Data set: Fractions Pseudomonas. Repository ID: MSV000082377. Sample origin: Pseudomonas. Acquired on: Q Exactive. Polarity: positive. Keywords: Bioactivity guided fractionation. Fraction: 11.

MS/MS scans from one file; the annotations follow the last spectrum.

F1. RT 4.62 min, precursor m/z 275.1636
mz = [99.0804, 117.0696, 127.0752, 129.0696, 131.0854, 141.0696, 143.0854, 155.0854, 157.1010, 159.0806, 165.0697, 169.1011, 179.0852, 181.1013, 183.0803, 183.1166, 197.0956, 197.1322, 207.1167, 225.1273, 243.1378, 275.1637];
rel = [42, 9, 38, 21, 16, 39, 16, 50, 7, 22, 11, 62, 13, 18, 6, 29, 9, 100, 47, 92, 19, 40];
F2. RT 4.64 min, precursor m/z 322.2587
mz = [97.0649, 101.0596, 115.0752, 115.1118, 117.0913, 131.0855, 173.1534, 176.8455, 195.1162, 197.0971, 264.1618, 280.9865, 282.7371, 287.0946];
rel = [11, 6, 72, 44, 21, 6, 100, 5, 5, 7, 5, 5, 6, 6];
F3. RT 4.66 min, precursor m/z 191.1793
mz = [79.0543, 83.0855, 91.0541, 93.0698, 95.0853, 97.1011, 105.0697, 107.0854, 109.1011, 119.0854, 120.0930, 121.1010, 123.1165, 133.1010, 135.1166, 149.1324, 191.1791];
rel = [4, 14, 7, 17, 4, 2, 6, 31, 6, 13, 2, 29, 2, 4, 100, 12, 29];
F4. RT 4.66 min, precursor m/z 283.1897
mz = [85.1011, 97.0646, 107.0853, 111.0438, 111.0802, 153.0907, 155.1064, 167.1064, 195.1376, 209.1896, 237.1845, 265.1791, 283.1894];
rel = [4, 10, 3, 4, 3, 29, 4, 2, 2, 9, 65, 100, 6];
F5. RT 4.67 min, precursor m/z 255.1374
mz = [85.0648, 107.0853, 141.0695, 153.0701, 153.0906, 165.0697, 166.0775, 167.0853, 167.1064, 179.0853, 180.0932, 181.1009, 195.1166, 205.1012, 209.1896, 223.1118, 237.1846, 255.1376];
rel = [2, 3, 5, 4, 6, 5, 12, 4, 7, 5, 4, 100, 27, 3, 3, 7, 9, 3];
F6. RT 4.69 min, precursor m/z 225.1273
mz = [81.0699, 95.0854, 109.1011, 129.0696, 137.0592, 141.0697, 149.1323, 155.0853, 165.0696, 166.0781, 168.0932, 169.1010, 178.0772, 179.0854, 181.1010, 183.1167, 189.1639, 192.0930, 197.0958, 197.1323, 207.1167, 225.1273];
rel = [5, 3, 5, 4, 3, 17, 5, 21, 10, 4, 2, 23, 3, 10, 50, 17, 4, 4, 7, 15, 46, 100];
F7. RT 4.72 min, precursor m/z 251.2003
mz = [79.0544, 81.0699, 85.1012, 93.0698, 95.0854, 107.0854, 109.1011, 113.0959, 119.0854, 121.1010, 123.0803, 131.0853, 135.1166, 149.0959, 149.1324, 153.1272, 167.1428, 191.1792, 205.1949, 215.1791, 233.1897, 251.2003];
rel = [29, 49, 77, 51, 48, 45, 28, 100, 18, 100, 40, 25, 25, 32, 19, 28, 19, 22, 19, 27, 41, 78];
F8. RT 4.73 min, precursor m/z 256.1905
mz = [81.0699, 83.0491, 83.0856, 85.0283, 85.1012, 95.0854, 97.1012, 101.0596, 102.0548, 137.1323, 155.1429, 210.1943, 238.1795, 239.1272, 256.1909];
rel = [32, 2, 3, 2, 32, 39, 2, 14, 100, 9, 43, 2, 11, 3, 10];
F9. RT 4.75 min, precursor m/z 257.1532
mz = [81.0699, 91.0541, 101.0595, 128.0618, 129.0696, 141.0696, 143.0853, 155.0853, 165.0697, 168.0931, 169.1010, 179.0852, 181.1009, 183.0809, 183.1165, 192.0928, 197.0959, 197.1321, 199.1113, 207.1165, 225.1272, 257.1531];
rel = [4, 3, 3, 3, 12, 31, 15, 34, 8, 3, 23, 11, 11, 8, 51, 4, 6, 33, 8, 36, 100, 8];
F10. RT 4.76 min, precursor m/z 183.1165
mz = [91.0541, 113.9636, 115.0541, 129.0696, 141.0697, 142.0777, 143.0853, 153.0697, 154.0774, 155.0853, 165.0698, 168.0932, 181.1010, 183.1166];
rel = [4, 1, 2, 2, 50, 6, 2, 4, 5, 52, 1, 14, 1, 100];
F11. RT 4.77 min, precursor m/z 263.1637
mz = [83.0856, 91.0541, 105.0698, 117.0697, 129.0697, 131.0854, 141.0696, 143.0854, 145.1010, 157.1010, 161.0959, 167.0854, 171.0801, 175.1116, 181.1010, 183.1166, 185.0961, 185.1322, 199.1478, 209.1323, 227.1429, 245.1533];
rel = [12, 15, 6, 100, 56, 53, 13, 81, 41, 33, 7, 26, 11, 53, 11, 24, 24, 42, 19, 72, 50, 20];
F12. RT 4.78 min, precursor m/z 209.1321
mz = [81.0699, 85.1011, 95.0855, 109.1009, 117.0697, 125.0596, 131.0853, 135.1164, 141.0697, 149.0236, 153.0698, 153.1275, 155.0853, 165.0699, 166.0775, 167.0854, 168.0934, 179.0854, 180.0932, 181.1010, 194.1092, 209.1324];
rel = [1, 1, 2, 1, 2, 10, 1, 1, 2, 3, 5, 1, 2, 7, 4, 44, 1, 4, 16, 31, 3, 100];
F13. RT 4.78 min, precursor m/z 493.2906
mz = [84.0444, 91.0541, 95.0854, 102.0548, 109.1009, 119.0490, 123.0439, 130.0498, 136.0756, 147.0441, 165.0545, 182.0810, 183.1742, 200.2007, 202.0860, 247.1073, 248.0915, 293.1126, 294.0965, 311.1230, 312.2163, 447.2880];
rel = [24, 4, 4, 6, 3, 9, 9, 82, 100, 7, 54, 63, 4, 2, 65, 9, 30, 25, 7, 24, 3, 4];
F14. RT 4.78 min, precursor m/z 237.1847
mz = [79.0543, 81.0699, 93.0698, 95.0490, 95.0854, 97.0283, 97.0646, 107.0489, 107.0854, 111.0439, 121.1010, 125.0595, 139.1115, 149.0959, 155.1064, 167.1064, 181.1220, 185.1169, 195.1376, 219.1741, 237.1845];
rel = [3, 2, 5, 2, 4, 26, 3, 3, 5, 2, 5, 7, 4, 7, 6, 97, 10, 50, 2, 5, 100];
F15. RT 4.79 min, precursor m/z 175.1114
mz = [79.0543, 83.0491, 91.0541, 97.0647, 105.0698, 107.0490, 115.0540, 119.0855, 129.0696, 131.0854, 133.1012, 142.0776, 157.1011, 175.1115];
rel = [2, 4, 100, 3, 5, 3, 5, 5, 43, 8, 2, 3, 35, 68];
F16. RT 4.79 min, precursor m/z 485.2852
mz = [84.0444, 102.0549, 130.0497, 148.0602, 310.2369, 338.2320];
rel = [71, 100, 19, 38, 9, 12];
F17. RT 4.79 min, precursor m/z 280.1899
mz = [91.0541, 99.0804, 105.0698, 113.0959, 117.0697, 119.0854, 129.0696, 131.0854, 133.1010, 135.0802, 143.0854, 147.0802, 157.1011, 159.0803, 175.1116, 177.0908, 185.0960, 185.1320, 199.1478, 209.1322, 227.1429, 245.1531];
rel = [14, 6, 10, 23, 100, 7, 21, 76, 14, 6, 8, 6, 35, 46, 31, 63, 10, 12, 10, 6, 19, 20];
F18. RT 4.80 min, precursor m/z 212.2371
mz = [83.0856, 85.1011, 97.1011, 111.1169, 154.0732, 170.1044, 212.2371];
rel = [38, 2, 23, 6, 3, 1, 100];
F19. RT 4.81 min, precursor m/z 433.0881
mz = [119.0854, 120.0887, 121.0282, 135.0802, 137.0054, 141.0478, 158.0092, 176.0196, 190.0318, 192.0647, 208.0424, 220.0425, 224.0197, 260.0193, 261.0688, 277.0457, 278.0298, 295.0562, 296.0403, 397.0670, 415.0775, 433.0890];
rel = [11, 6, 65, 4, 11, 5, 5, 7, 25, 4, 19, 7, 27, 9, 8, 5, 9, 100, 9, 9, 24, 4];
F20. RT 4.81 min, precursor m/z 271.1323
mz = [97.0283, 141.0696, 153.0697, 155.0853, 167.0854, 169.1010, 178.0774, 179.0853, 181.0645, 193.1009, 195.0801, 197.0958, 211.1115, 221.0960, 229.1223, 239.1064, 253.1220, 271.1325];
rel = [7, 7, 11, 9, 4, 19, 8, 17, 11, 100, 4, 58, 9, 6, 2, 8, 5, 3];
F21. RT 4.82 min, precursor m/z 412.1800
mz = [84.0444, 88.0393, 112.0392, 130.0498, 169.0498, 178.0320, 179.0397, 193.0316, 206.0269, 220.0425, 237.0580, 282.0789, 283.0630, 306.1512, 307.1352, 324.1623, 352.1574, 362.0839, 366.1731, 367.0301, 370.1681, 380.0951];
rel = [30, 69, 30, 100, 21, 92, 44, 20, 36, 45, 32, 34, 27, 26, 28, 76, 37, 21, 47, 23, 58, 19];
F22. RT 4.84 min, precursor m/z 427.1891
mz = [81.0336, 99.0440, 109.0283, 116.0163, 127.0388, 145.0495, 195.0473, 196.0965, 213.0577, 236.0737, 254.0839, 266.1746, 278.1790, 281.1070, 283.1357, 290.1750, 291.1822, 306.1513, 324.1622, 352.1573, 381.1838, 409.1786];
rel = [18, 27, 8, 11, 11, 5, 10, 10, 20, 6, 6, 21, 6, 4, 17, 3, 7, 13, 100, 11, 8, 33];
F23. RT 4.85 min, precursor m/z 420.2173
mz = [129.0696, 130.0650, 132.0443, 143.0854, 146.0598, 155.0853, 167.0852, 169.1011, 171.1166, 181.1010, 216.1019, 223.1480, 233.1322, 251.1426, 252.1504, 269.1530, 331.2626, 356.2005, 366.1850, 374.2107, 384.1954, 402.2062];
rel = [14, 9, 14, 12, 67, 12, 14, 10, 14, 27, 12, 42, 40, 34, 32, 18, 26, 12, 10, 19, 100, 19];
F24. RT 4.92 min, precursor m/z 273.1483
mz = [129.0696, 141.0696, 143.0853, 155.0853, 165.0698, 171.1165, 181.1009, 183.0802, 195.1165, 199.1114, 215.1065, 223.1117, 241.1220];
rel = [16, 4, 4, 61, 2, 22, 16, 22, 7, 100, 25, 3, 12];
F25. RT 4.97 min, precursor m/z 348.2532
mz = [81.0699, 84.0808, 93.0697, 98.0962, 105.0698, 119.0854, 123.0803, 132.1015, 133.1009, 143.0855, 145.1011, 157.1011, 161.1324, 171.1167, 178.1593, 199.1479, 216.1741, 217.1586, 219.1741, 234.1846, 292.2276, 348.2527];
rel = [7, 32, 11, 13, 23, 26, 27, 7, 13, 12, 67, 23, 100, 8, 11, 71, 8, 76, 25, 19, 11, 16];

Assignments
F1 (275.1636): The ion is C17H23O3+.
Annotated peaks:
- m/z 275.1637 precursor
- m/z 243.1378 C16H19O2+
- m/z 225.1273 C16H17O+
- m/z 207.1167 C16H15+
- m/z 197.1322 C15H17+
- m/z 197.0956 C14H13O+
- m/z 183.1166 C14H15+
- m/z 181.1013 C14H13+
- m/z 179.0852 C14H11+
- m/z 169.1011 C13H13+
- m/z 159.0806 C11H11O+
- m/z 157.1010 C12H13+
- m/z 155.0854 C12H11+
- m/z 143.0854 C11H11+
- m/z 141.0696 C11H9+
- m/z 131.0854 C10H11+
- m/z 129.0696 C10H9+
- m/z 127.0752 C7H11O2+
- m/z 117.0696 C9H9+
- m/z 99.0804 C6H11O+
F2 (322.2587): Ion C16H36NO5+, likely [M+NH4]+ of C16H32O5; structure open.
Annotated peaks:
- m/z 173.1534 C10H21O2+
- m/z 131.0855 C10H11+
- m/z 117.0913 C6H13O2+
- m/z 115.1118 C7H15O+
- m/z 115.0752 C6H11O2+
- m/z 101.0596 C5H9O2+
- m/z 97.0649 C6H9O+
F3 (191.1793): The ion is C14H23+. May be an in-source fragment of F7.
Annotated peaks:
- m/z 191.1791 precursor
- m/z 149.1324 C11H17+
- m/z 135.1166 C10H15+
- m/z 121.1010 C9H13+
- m/z 119.0854 C9H11+
- m/z 109.1011 C8H13+
- m/z 107.0854 C8H11+
- m/z 105.0697 C8H9+
- m/z 95.0853 C7H11+
- m/z 93.0698 C7H9+
- m/z 91.0541 C7H7+
- m/z 83.0855 C6H11+
F4 (283.1897): Ion C16H27O4+, likely [M+H]+ of C16H26O4; structure open.
Annotated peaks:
- m/z 283.1894 precursor
- m/z 265.1791 C16H25O3+
- m/z 237.1845 C15H25O2+
- m/z 209.1896 C14H25O+
- m/z 153.0907 C9H13O2+
- m/z 97.0646 C6H9O+
- m/z 85.1011 C6H13+
F5 (255.1374): The ion is C17H19O2+.
Annotated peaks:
- m/z 255.1376 precursor
- m/z 223.1118 C16H15O+
- m/z 195.1166 C15H15+
- m/z 181.1009 C14H13+
- m/z 179.0853 C14H11+
- m/z 167.1064 C10H15O2+
- m/z 167.0853 C13H11+
- m/z 166.0775 C13H10+•
- m/z 165.0697 C13H9+
- m/z 153.0906 C9H13O2+
- m/z 153.0701 C12H9+
- m/z 141.0695 C11H9+
F6 (225.1273): The ion is C16H17O+.
Annotated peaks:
- m/z 225.1273 precursor
- m/z 207.1167 C16H15+
- m/z 197.1323 C15H17+
- m/z 197.0958 C14H13O+
- m/z 183.1167 C14H15+
- m/z 181.1010 C14H13+
- m/z 179.0854 C14H11+
- m/z 169.1010 C13H13+
- m/z 165.0696 C13H9+
- m/z 155.0853 C12H11+
- m/z 141.0697 C11H9+
- m/z 129.0696 C10H9+
- m/z 109.1011 C8H13+
- m/z 95.0854 C7H11+
- m/z 81.0699 C6H9+
F7 (251.2003): The ion is C16H27O2+.
Annotated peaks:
- m/z 251.2003 precursor
- m/z 233.1897 C16H25O+
- m/z 215.1791 C16H23+
- m/z 205.1949 C15H25+
- m/z 191.1792 C14H23+
- m/z 167.1428 C11H19O+
- m/z 153.1272 C10H17O+
- m/z 149.1324 C11H17+
- m/z 149.0959 C10H13O+
- m/z 135.1166 C10H15+
- m/z 131.0853 C10H11+
- m/z 123.0803 C8H11O+
- m/z 121.1010 C9H13+
- m/z 119.0854 C9H11+
- m/z 113.0959 C7H13O+
- m/z 109.1011 C8H13+
- m/z 107.0854 C8H11+
- m/z 95.0854 C7H11+
- m/z 93.0698 C7H9+
- m/z 85.1012 C6H13+
- m/z 81.0699 C6H9+
- m/z 79.0544 C6H7+
F8 (256.1905): Ion C14H26NO3+, likely [M+H]+ of C14H25NO3; structure open.
Annotated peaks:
- m/z 256.1909 precursor
- m/z 238.1795 C14H24NO2+
- m/z 155.1429 C10H19O+
- m/z 137.1323 C10H17+
- m/z 102.0548 C4H8NO2+
- m/z 101.0596 C5H9O2+
- m/z 95.0854 C7H11+
- m/z 85.1012 C6H13+
- m/z 81.0699 C6H9+
Possible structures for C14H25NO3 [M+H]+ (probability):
- 15% C10-homoserine lactone, CCCCCCCCCC(=O)NC1CCOC1=O
- 85% not listed
F9 (257.1532): The ion is C17H21O2+.
Annotated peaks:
- m/z 257.1531 precursor
- m/z 225.1272 C16H17O+
- m/z 207.1165 C16H15+
- m/z 199.1113 C14H15O+
- m/z 197.1321 C15H17+
- m/z 197.0959 C14H13O+
- m/z 183.1165 C14H15+
- m/z 183.0809 C13H11O+
- m/z 181.1009 C14H13+
- m/z 179.0852 C14H11+
- m/z 169.1010 C13H13+
- m/z 155.0853 C12H11+
- m/z 143.0853 C11H11+
- m/z 141.0696 C11H9+
- m/z 129.0696 C10H9+
- m/z 81.0699 C6H9+
F10 (183.1165): The ion is C14H15+. Co-elutes with F6, which gives this ion as a fragment: possibly formed in the source.
Annotated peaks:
- m/z 183.1166 precursor
- m/z 168.0932 C13H12+•
- m/z 155.0853 C12H11+
- m/z 153.0697 C12H9+
- m/z 142.0777 C11H10+•
- m/z 141.0697 C11H9+
- m/z 115.0541 C9H7+
- m/z 91.0541 C7H7+
F11 (263.1637): The ion is C16H23O3+.
Annotated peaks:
- m/z 245.1533 C16H21O2+
- m/z 227.1429 C16H19O+
- m/z 209.1323 C16H17+
- m/z 199.1478 C15H19+
- m/z 185.1322 C14H17+
- m/z 185.0961 C13H13O+
- m/z 183.1166 C14H15+
- m/z 181.1010 C14H13+
- m/z 175.1116 C12H15O+
- m/z 167.0854 C13H11+
- m/z 161.0959 C11H13O+
- m/z 157.1010 C12H13+
- m/z 145.1010 C11H13+
- m/z 143.0854 C11H11+
- m/z 141.0696 C11H9+
- m/z 131.0854 C10H11+
- m/z 129.0697 C10H9+
- m/z 117.0697 C9H9+
- m/z 105.0698 C8H9+
- m/z 91.0541 C7H7+
- m/z 83.0856 C6H11+
F12 (209.1321): The ion is C16H17+.
Annotated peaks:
- m/z 209.1324 precursor
- m/z 181.1010 C14H13+
- m/z 180.0932 C14H12+•
- m/z 179.0854 C14H11+
- m/z 167.0854 C13H11+
- m/z 166.0775 C13H10+•
- m/z 165.0699 C13H9+
- m/z 155.0853 C12H11+
- m/z 153.0698 C12H9+
- m/z 141.0697 C11H9+
- m/z 117.0697 C9H9+
- m/z 95.0855 C7H11+
F13 (493.2906): Ion C26H41N2O7+, likely [M+H]+ of C26H40N2O7; structure open.
Annotated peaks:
- m/z 311.1230 C14H19N2O6+
- m/z 294.0965 C14H16NO6+
- m/z 293.1126 C14H17N2O5+
- m/z 248.0915 C13H14NO4+
- m/z 247.1073 C13H15N2O3+
- m/z 202.0860 C12H12NO2+
- m/z 183.1742 C12H23O+
- m/z 182.0810 C9H12NO3+
- m/z 165.0545 C9H9O3+
- m/z 147.0441 C9H7O2+
- m/z 136.0756 C8H10NO+
- m/z 130.0498 C5H8NO3+
- m/z 123.0439 C7H7O2+
- m/z 119.0490 C8H7O+
- m/z 102.0548 C4H8NO2+
- m/z 84.0444 C4H6NO+
Possible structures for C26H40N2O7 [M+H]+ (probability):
- 22% CCCCCCCCCCCC(=O)NC(CCC(=O)NC(Cc1ccc(O)cc1)C(=O)O)C(=O)O (in silico)
- 78% not listed
F14 (237.1847): The ion is C15H25O2+.
Annotated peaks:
- m/z 237.1845 precursor
- m/z 219.1741 C15H23O+
- m/z 181.1220 C11H17O2+
- m/z 167.1064 C10H15O2+
- m/z 155.1064 C9H15O2+
- m/z 149.0959 C10H13O+
- m/z 139.1115 C9H15O+
- m/z 125.0595 C7H9O2+
- m/z 121.1010 C9H13+
- m/z 107.0854 C8H11+
- m/z 97.0283 C5H5O2+
- m/z 95.0854 C7H11+
- m/z 93.0698 C7H9+
F15 (175.1114): The ion is C12H15O+. May be an in-source fragment of F11.
Annotated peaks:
- m/z 175.1115 precursor
- m/z 157.1011 C12H13+
- m/z 131.0854 C10H11+
- m/z 129.0696 C10H9+
- m/z 119.0855 C9H11+
- m/z 115.0540 C9H7+
- m/z 105.0698 C8H9+
- m/z 91.0541 C7H7+
F16 (485.2852): Ion C24H41N2O8+, likely [M+H]+ of C24H40N2O8; structure open.
Annotated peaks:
- m/z 338.2320 C19H32NO4+
- m/z 310.2369 C18H32NO3+
- m/z 148.0602 C5H10NO4+
- m/z 130.0497 C5H8NO3+
- m/z 102.0549 C4H8NO2+
- m/z 84.0444 C4H6NO+
Possible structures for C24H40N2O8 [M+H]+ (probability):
- 10% CCCCC=CCCCCCCCC(=O)NC(CCC(=O)O)C(=O)NC(CCC(=O)O)C(=O)O (in silico)
- 3% CCCCCC=CCCCCCCCC(=O)NC(CC(=O)O)C(=O)NC(CCC(=O)O)C(=O)O (in silico)
- 87% not listed
F17 (280.1899): Level 3: related to the [M+NH4]+ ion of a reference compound, CC(=CC1CCC(C)C2CCC3(C)OC123)C(=O)O, with +C (+12.0000 Da). Likely C16H22O3, observed as [M+NH4]+. Treat the relationship as a lead only.
Annotated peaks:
- m/z 245.1531 C16H21O2+
- m/z 227.1429 C16H19O+
- m/z 209.1322 C16H17+
- m/z 199.1478 C15H19+
- m/z 185.1320 C14H17+
- m/z 185.0960 C13H13O+
- m/z 177.0908 C11H13O2+
- m/z 175.1116 C12H15O+
- m/z 147.0802 C10H11O+
- m/z 143.0854 C11H11+
- m/z 135.0802 C9H11O+
- m/z 133.1010 C10H13+
- m/z 131.0854 C10H11+
- m/z 129.0696 C10H9+
- m/z 119.0854 C9H11+
- m/z 117.0697 C9H9+
- m/z 105.0698 C8H9+
- m/z 91.0541 C7H7+
F18 (212.2371): The ion is C14H30N+.
Annotated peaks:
- m/z 212.2371 precursor
- m/z 111.1169 C8H15+
- m/z 97.1011 C7H13+
- m/z 85.1011 C6H13+
- m/z 83.0856 C6H11+
F19 (433.0881): Ion C20H21N2O5S2+, likely [M+H]+ of C20H20N2O5S2; structure open.
Annotated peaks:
- m/z 433.0890 precursor
- m/z 415.0775 C20H19N2O4S2+
- m/z 397.0670 C20H17N2O3S2+
- m/z 296.0403 C13H14NO3S2+
- m/z 295.0562 C13H15N2O2S2+
- m/z 278.0298 C13H12NO2S2+
- m/z 277.0457 C13H13N2OS2+
- m/z 261.0688 C13H13N2O2S+
- m/z 260.0193 C13H10NOS2+
- m/z 224.0197 C10H10NOS2+
- m/z 220.0425 C11H10NO2S+
- m/z 208.0424 C10H10NO2S+
- m/z 190.0318 C10H8NOS+
- m/z 176.0196 C6H10NOS2+
- m/z 141.0478 C6H9N2S+
- m/z 137.0054 C7H5OS+
- m/z 121.0282 C7H5O2+
- m/z 119.0854 C9H11+
F20 (271.1323): The ion is C17H19O3+.
Annotated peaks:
- m/z 271.1325 precursor
- m/z 253.1220 C17H17O2+
- m/z 239.1064 C16H15O2+
- m/z 221.0960 C16H13O+
- m/z 211.1115 C15H15O+
- m/z 197.0958 C14H13O+
- m/z 195.0801 C14H11O+
- m/z 193.1009 C15H13+
- m/z 181.0645 C13H9O+
- m/z 179.0853 C14H11+
- m/z 169.1010 C13H13+
- m/z 167.0854 C13H11+
- m/z 155.0853 C12H11+
- m/z 153.0697 C12H9+
- m/z 141.0696 C11H9+
- m/z 97.0283 C5H5O2+
F21 (412.1800): The ion is C20H30NO6S+.
Annotated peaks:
- m/z 370.1681 C18H28NO5S+
- m/z 366.1731 C19H28NO4S+
- m/z 352.1574 C18H26NO4S+
- m/z 324.1623 C17H26NO3S+
- m/z 307.1352 C17H23O3S+
- m/z 306.1512 C17H24NO2S+
- m/z 283.0630 C13H15O5S+
- m/z 282.0789 C13H16NO4S+
- m/z 237.0580 C12H13O3S+
- m/z 220.0425 C11H10NO2S+
- m/z 206.0269 C10H8NO2S+
- m/z 193.0316 C10H9O2S+
- m/z 179.0397 C9H9NOS+•
- m/z 178.0320 C9H8NOS+
- m/z 169.0498 C8H9O4+
- m/z 130.0498 C5H8NO3+
- m/z 112.0392 C5H6NO2+
- m/z 88.0393 C3H6NO2+
- m/z 84.0444 C4H6NO+
F22 (427.1891): Ion C20H31N2O6S+, likely [M+H]+ of C20H30N2O6S; structure open.
Annotated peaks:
- m/z 409.1786 C20H29N2O5S+
- m/z 381.1838 C19H29N2O4S+
- m/z 352.1573 C18H26NO4S+
- m/z 324.1622 C17H26NO3S+
- m/z 306.1513 C17H24NO2S+
- m/z 283.1357 C15H23O3S+
- m/z 266.1746 C15H24NO3+
- m/z 254.0839 C12H16NO3S+
- m/z 236.0737 C12H14NO2S+
- m/z 213.0577 C10H13O3S+
- m/z 196.0965 C10H14NO3+
- m/z 195.0473 C10H11O2S+
- m/z 145.0495 C6H9O4+
- m/z 127.0388 C6H7O3+
- m/z 116.0163 C4H6NOS+
- m/z 109.0283 C6H5O2+
- m/z 99.0440 C5H7O2+
- m/z 81.0336 C5H5O+
F23 (420.2173): Tentative composition C26H30NO4+.
Annotated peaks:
- m/z 402.2062 C26H28NO3+
- m/z 384.1954 C26H26NO2+
- m/z 374.2107 C25H28NO2+
- m/z 366.1850 C26H24NO+
- m/z 356.2005 C25H26NO+
- m/z 269.1530 C18H21O2+
- m/z 252.1504 C18H20O+•
- m/z 251.1426 C18H19O+
- m/z 233.1322 C18H17+
- m/z 223.1480 C17H19+
- m/z 216.1019 C13H14NO2+
- m/z 181.1010 C14H13+
- m/z 171.1166 C13H15+
- m/z 169.1011 C13H13+
- m/z 167.0852 C13H11+
- m/z 155.0853 C12H11+
- m/z 146.0598 C9H8NO+
- m/z 143.0854 C11H11+
- m/z 132.0443 C8H6NO+
- m/z 130.0650 C9H8N+
- m/z 129.0696 C10H9+
F24 (273.1483): The ion is C17H21O3+.
Annotated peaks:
- m/z 241.1220 C16H17O2+
- m/z 215.1065 C14H15O2+
- m/z 199.1114 C14H15O+
- m/z 195.1165 C15H15+
- m/z 183.0802 C13H11O+
- m/z 181.1009 C14H13+
- m/z 171.1165 C13H15+
- m/z 155.0853 C12H11+
- m/z 129.0696 C10H9+
F25 (348.2532): The ion is C21H34NO3+.
Annotated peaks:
- m/z 348.2527 precursor
- m/z 292.2276 C18H30NO2+
- m/z 234.1846 C15H24NO+
- m/z 219.1741 C15H23O+
- m/z 217.1586 C15H21O+
- m/z 216.1741 C15H22N+
- m/z 199.1479 C15H19+
- m/z 178.1593 C12H20N+
- m/z 171.1167 C13H15+
- m/z 161.1324 C12H17+
- m/z 157.1011 C12H13+
- m/z 145.1011 C11H13+
- m/z 143.0855 C11H11+
- m/z 133.1009 C10H13+
- m/z 132.1015 C6H14NO2+
- m/z 123.0803 C8H11O+
- m/z 119.0854 C9H11+
- m/z 105.0698 C8H9+
- m/z 98.0962 C6H12N+
- m/z 93.0697 C7H9+
- m/z 84.0808 C5H10N+
- m/z 81.0699 C6H9+
